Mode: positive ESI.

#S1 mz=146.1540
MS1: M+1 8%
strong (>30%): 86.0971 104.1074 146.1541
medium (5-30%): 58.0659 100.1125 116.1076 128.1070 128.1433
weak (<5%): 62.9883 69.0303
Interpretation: Ion C8H20NO+, likely [M+H]+ of C8H19NO; structure open. Class: Organonitrogen compounds. It comes off at 4.4 min.
Chance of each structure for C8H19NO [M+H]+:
N-ethyl-N-propylpropan-1-amine oxide, CCC[N+]([O-])(CC)CCC: 0.31
CCCC[N+](C)([O-])CCC (in silico): 0.06
none of these: 0.63
Peak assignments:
146.1541 C8H20NO+ precursor
128.1433 C8H18N+ (loss of H2O)
116.1076 C6H14NO+ (loss of C2H6)
104.1074 C5H14NO+ (loss of C3H6)
100.1125 C6H14N+ (loss of C2H6O)
86.0971 C5H12N+ (loss of C3H8O)
58.0659 C3H8N+ (loss of C5H12O)

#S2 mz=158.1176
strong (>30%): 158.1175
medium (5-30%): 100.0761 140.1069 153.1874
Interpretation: Composition C8H16NO2+; not identified further. It comes off at 5.0 min.
Peak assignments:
158.1175 C8H16NO2+ precursor
140.1069 C8H14NO+ (loss of H2O)
100.0761 C5H10NO+ (loss of C3H6O)

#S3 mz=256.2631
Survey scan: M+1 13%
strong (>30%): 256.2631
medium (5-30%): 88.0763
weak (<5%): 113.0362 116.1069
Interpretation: Composition C16H34NO+; not identified further. It comes off at 2.1 min.
Chance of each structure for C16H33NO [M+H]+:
Palmitamide, CCCCCCCCCCCCCCCC(N)=O: 0.30
N-decylhexanamide, CCCCCCCCCCNC(=O)CCCCC: 0.03
none of these: 0.67
Peak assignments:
256.2631 C16H34NO+ precursor
116.1069 C6H14NO+
88.0763 C4H10NO+

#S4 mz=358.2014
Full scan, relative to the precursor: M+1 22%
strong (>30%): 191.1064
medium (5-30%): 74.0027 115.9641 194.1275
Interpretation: Composition C21H28NO4+; not identified further. It comes off at 0.0 min.
Peak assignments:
191.1064 C12H15O2+

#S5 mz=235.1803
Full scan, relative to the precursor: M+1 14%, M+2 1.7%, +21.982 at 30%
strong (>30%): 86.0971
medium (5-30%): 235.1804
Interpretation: Ion C14H23N2O+, likely [M+H]+ of C14H22N2O; structure open. It comes off at 0.6 min.
Peak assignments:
235.1804 C14H23N2O+ precursor
86.0971 C5H12N+

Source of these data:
Organism or sample type: Homo sapiens
Mass spectrometer: Thermo Scientific Q Exactive Orbitrap
Sample: treatment: intracerebroventricular transplantation of allogeneic neural stem cells; method: lipidomics positive mode; material: cerebrospinal fluid; clinical group: secondary progressive multiple sclerosis; time: run-in start (before transplantation); time group: START
Study: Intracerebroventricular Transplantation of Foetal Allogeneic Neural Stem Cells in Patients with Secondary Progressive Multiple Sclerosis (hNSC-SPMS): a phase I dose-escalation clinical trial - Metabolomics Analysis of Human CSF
